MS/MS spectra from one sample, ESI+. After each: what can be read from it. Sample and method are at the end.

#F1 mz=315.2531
strong (>30%): 121.101 [C9H13+] 139.112 [C9H15O+] 203.128 [C10H19O4+] 259.190 [C14H27O4+ from *OC(=O)CCCCCCCCC(=O)OCCCC]
medium (5-30%): 55.054 [C4H7+] 66.011 67.054 [C5H7+] 69.070 [C5H9+] 79.054 [C6H7+] 81.070 [C6H9+] 83.998 93.070 [C7H9+] 95.085 [C7H11+] 97.064 [C6H9O+] 97.101 [C7H13+] 149.096 [C10H13O+] 157.124 167.106 [C10H15O2+] 269.100
C18H34O4, seen as [M+H]+. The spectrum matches Dibutyl sebacate, CCCCOC(=O)CCCCCCCCC(=O)OCCCC (MSI level 2). Eluted at 186 s.

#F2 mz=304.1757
strong (>30%): 85.028 [C4H5O2+] 304.175 [C14H26NO6+ (precursor)]
medium (5-30%): 60.081 [C3H10N+] 69.070 [C5H9+] 97.065 [C6H9O+] 115.075 [C6H11O2+] 125.060 [C7H9O2+] 143.070 [C7H11O3+] 161.081 [C7H13O4+] 199.097 [C10H15O4+] 227.091 [C11H15O5+ loss of C3H11NO] 245.102 [C11H17O6+ loss of C3H9N]
weak (<5%): 57.034 73.065 144.102 [C7H14NO2+] 226.893
CAR 7:1;O2, C14H25NO6, [M+H]+; acylcarnitine by its class-specific fragments. Eluted at 187 s.

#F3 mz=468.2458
strong (>30%): 70.065 [C4H8N+]
medium (5-30%): 116.071 [C5H10NO2+] 127.087 [C6H11N2O+] 155.081 [C7H11N2O2+] 171.113 [C8H15N2O2+] 199.108 [C9H15N2O3+] 335.172 [C16H23N4O4+] 353.182 [C16H25N4O5+] 450.234 [C21H32N5O6+ loss of H2O] 468.246 [C21H34N5O7+ (precursor)]
weak (<5%): 74.060 84.044 181.097 238.120 256.128 [C11H18N3O4+] 309.154 314.172 371.193 416.126
Likely formula C21H33N5O7 ([M+H]+, ion C21H34N5O7+). Likely class: Polypeptides. Eluted at 187 s.
Chance of each structure for C21H33N5O7 [M+H]+: CC(O)C(NC(=O)C1CCCN1C(=O)CNC(=O)C1CCCN1)C(=O)N1CCCC1C(=O)O (in silico) (0.19) | none of these (0.81)

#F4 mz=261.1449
strong (>30%): 84.044 [C4H6NO+] 86.096 [C5H12N+] 132.102 [C6H14NO2+]
medium (5-30%): 69.070 70.065 86.060 [C4H8NO+] 120.081 130.050 [C5H8NO3+] 136.076 198.112 [C10H16NO3+ loss of CH5NO2] 244.118 [C11H18NO5+ loss of NH3] 261.145 [C11H21N2O5+ (precursor)]
weak (<5%): 56.050 [C3H6N+] 98.060 107.049 126.014 170.117 [C9H16NO2+ loss of C2H5NO3] 216.961
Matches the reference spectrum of gamma-Glutamylleucine. Formula C11H20N2O5, ion [M+H]+, structure CC(C)CC(N=C(O)CCC(N)C(=O)O)C(=O)O. No standard was run, so an isomer is possible. Eluted at 188 s.

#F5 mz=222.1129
strong (>30%): 58.065 [C3H8N+] 119.049 [C8H7O+] 135.044 [C8H7O2+ loss of C4H9NO] 178.123 [C11H16NO+ loss of CO2] 222.112 [C12H16NO3+ (precursor)]
medium (5-30%): 59.073 91.054 [C7H7+] 107.049 [C7H7O+] 118.041 [C8H6O+•] 163.039 [C9H7O3+ loss of C3H9N]
Composition C12H16NO3+; not identified further. Eluted at 190 s.

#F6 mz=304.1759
strong (>30%): 69.070 [C5H9+] 85.028 [C4H5O2+] 304.175 [C14H26NO6+ (precursor)]
medium (5-30%): 60.081 [C3H10N+] 97.065 [C6H9O+] 115.075 [C6H11O2+] 143.070 [C7H11O3+] 199.096 [C10H15O4+] 226.893 227.091 [C11H15O5+ loss of C3H11NO] 245.101 [C11H17O6+ loss of C3H9N]
weak (<5%): 57.034 70.065 73.065 111.117 125.060 [C7H9O2+] 144.102 161.081 180.888 208.882 280.868
acylcarnitine; CAR 7:1;O2; C14H25NO6; [M+H]+. Eluted at 191 s.

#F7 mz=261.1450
strong (>30%): 84.044 [C4H6NO+] 86.096 [C5H12N+] 132.102 [C6H14NO2+]
medium (5-30%): 69.070 130.050 [C5H8NO3+] 198.113 [C10H16NO3+ loss of CH5NO2] 244.117 [C11H18NO5+ loss of NH3] 261.145 [C11H21N2O5+ (precursor)]
weak (<5%): 56.050 [C3H6N+] 70.065 86.060 [C4H8NO+] 120.081 170.117 [C9H16NO2+ loss of C2H5NO3]
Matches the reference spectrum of gamma-Glutamylleucine. Formula C11H20N2O5, ion [M+H]+, structure CC(C)CC(N=C(O)CCC(N)C(=O)O)C(=O)O. A positional isomer or stereoisomer could give the same spectrum. Eluted at 191 s.

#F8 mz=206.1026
strong (>30%): 129.055 [C6H9O3+ loss of C2H7NO2]
medium (5-30%): 69.034 [C4H5O+] 83.049 [C5H7O+] 111.044 [C6H7O2+ loss of C2H9NO3] 135.044 [C8H7O2+ loss of H9NO3] 171.065 [C8H11O4+ loss of H2O + NH3] 189.076 [C8H13O5+ loss of NH3]
weak (<5%): 55.054 79.054 107.049 132.044 153.055 178.050
Likely formula C8H12O5 ([M+NH4]+, ion C8H16NO5+). Eluted at 192 s.
Chance of each structure for C8H12O5 [M+NH4]+: 2-[(2S,5R)-5-(carboxymethyl)oxolan-2-yl]acetic acid, O=C(O)CC1CCC(CC(=O)O)O1 (0.10) | [(2S,4R)-4-hydroxy-6-oxooxan-2-yl]methyl acetate, CC(=O)OCC1CC(O)CC(=O)O1 (0.07) | none of these (0.83)

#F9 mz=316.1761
strong (>30%): 85.028 [C4H5O2+] 316.175 [C15H26NO6+ (precursor)]
medium (5-30%): 57.034 [C3H5O+] 60.081 [C3H10N+] 67.054 [C5H7+] 69.070 [C5H9+] 70.065 [C4H8N+] 81.070 [C6H9+] 93.070 [C7H9+] 109.065 [C7H9O+] 121.101 [C9H13+] 122.105 127.075 [C7H11O2+] 137.060 [C8H9O2+] 139.112 [C9H15O+] 155.070 [C8H11O3+] 203.128 [C10H19O4+] 204.132 239.092 [C12H15O5+ loss of C3H11NO] 250.016 259.189
weak (<5%): 86.119
Level 3: CAR 8:2;O2 | C15H25NO6 | [M+H]+. Eluted at 193 s.

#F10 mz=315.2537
strong (>30%): 69.070 [C5H9+] 121.101 [C9H13+] 139.112 [C9H15O+] 203.128 [C10H19O4+] 259.190 [C14H27O4+ from *OC(=O)CCCCCCCCC(=O)OCCCC]
medium (5-30%): 55.054 [C4H7+] 57.070 [C4H9+ from *CCCC] 67.054 [C5H7+] 70.065 79.054 [C6H7+] 81.070 [C6H9+] 84.080 85.029 86.074 93.070 [C7H9+] 95.086 [C7H11+] 97.065 [C6H9O+] 97.101 [C7H13+] 107.086 [C8H11+] 157.123 [C9H17O2+ from *CCCCC(=O)OCCCC] 167.913 185.117 [C10H17O3+] 190.011 192.016
[M+H]+ of Dibutyl sebacate (C18H34O4); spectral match. C(CC)COC(=O)CCCCCCCCC(=O)OCCCC. Eluted at 194 s.

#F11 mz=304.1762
strong (>30%): 69.070 [C5H9+] 70.065 [C4H8N+] 85.028 [C4H5O2+] 226.893 304.174 [C14H26NO6+ (precursor)]
medium (5-30%): 55.078 71.069 72.044 [C3H6NO+] 86.097 [C5H12N+] 97.065 [C6H9O+] 98.060 [C5H8NO+] 111.117 [C8H15+] 113.060 [C6H9O2+] 115.075 [C6H11O2+] 126.055 [C6H8NO2+] 180.888 183.149 183.936 197.891 200.205 203.150 208.883 215.902 227.093 280.867
weak (<5%): 60.081 [C3H10N+] 68.959
[M+H]+ of CAR 7:1;O2, C14H25NO6 (rule-based lipid annotation). The places of the oxygens and of any double bond are not determined. Eluted at 194 s.

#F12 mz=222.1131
strong (>30%): 58.065 [C3H8N+] 119.049 [C8H7O+] 178.123 [C11H16NO+ loss of CO2] 222.112 [C12H16NO3+ (precursor)]
medium (5-30%): 59.073 66.978 91.066 102.988 107.049 [C7H7O+] 118.041 [C8H6O+•] 135.044 [C8H7O2+ loss of C4H9NO] 142.128 163.039 [C9H7O3+ loss of C3H9N] 176.147
Composition C12H16NO3+; not identified further. Eluted at 194 s.

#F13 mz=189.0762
strong (>30%): 111.044 [C6H7O2+ loss of C2H6O3] 129.055 [C6H9O3+ loss of C2H4O2]
medium (5-30%): 55.055 [C4H7+] 69.034 [C4H5O+] 79.054 [C6H7+] 83.049 [C5H7O+] 120.965 121.973 135.044 [C8H7O2+ loss of 3 H2O] 171.066 [C8H11O4+ loss of H2O]
weak (<5%): 73.035 88.952 107.049 [C7H7O+ loss of CH6O4] 125.096
Composition C8H13O5+; not identified further. Eluted at 194 s.

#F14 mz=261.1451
strong (>30%): 84.044 [C4H6NO+] 86.096 [C5H12N+] 132.102 [C6H14NO2+]
medium (5-30%): 130.050 [C5H8NO3+] 142.050 [C6H8NO3+] 198.113 [C10H16NO3+ loss of CH5NO2] 244.118 [C11H18NO5+ loss of NH3] 261.145 [C11H21N2O5+ (precursor)]
weak (<5%): 56.050 [C3H6N+] 86.060 [C4H8NO+] 169.086 [C9H13O3+ loss of C2H8N2O2]
Putatively gamma-Glutamylleucine (C11H20N2O5, [M+H]+): CC(C)CC(N=C(O)CCC(N)C(=O)O)C(=O)O Regioisomers cannot be ruled out by MS2. Eluted at 195 s.

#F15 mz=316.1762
strong (>30%): 85.028 [C4H5O2+] 316.176 [C15H26NO6+ (precursor)]
medium (5-30%): 60.081 [C3H10N+] 70.065 [C4H8N+] 81.070 [C6H9+] 109.065 [C7H9O+] 121.101 [C9H13+] 137.060 [C8H9O2+] 155.070 [C8H11O3+] 203.129 [C10H19O4+]
weak (<5%): 57.034 [C3H5O+] 67.054 [C5H7+] 85.065 93.070 116.096 120.080 127.076 [C7H11O2+] 139.112 [C9H15O+] 140.115 144.102 152.176 173.082 204.131 239.091 [C12H15O5+ loss of C3H11NO] 257.101 259.189 260.193 296.153
Lipid: CAR 8:2;O2 (C15H25NO6, [M+H]+). Eluted at 197 s.

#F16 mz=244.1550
strong (>30%): 85.028 [C4H5O2+]
medium (5-30%): 83.049 [C5H7O+] 185.081 [C9H13O4+ loss of C3H9N] 244.154 [C12H22NO4+ (precursor)]
weak (<5%): 55.055 [C4H7+] 57.034 [C3H5O+] 60.081 [C3H10N+] 101.060 [C5H9O2+] 144.102 [C7H14NO2+]
CAR 5:1, C12H22NO4, [M]+ (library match). Eluted at 197 s.

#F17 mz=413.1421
strong (>30%): 136.062 [C5H6N5+] 162.041 [C6H4N5O+] 281.099 [C10H13N6O4+]
medium (5-30%): 70.065 84.081 86.096 120.066
weak (<5%): 74.060 [C3H8NO+] 119.036 [C5H3N4+] 137.046 262.178
Formula C15H20N6O8, ion [M+H]+. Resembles N6-Threonylcarbamoyladenosine (CC(O)C(NC(=O)Nc1ncnc2c1ncn2C1OC(CO)C(O)C1O)C(=O)O) but not peak for peak; possibly an isomer. Eluted at 198 s.

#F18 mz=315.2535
strong (>30%): 69.070 [C5H9+] 121.101 [C9H13+] 139.112 [C9H15O+] 203.128 [C10H19O4+] 259.191 [C14H27O4+ from *OC(=O)CCCCCCCCC(=O)OCCCC]
medium (5-30%): 53.073 55.054 [C4H7+] 67.054 [C5H7+] 69.007 79.054 [C6H7+] 81.070 [C6H9+] 85.028 93.070 [C7H9+] 95.086 [C7H11+] 97.065 [C6H9O+] 97.101 [C7H13+] 99.095 107.086 [C8H11+] 131.085 [C10H11+] 149.096 [C10H13O+] 156.206 266.051
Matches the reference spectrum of Dibutyl sebacate. Formula C18H34O4, ion [M+H]+, structure CCCCOC(=O)CCCCCCCCC(=O)OCCCC. No standard was run, so an isomer is possible. Eluted at 198 s.

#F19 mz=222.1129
strong (>30%): 58.065 [C3H8N+] 119.049 [C8H7O+] 135.044 [C8H7O2+ loss of C4H9NO] 178.122 [C11H16NO+ loss of CO2] 222.113 [C12H16NO3+ (precursor)]
medium (5-30%): 59.073 107.050 [C7H7O+] 118.042 [C8H6O+•] 163.040
weak (<5%): 51.042 60.081 [C3H10N+] 73.098 118.092
Composition C12H16NO3+; not identified further. Eluted at 198 s.

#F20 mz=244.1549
strong (>30%): 85.028 [C4H5O2+] 244.154 [C12H22NO4+ (precursor)]
medium (5-30%): 83.049 [C5H7O+] 185.081 [C9H13O4+ loss of C3H9N]
weak (<5%): 55.055 [C4H7+] 60.081 [C3H10N+] 91.069 101.060 [C5H9O2+]
C12H22NO4, seen as [M]+: CAR 5:1. Eluted at 201 s.

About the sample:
Sample origin: Mus musculus
Acquired on: Q Exactive
Material: liver
Extract: 70% methanol
Study: BAAT knockout mouse metabolome
Repository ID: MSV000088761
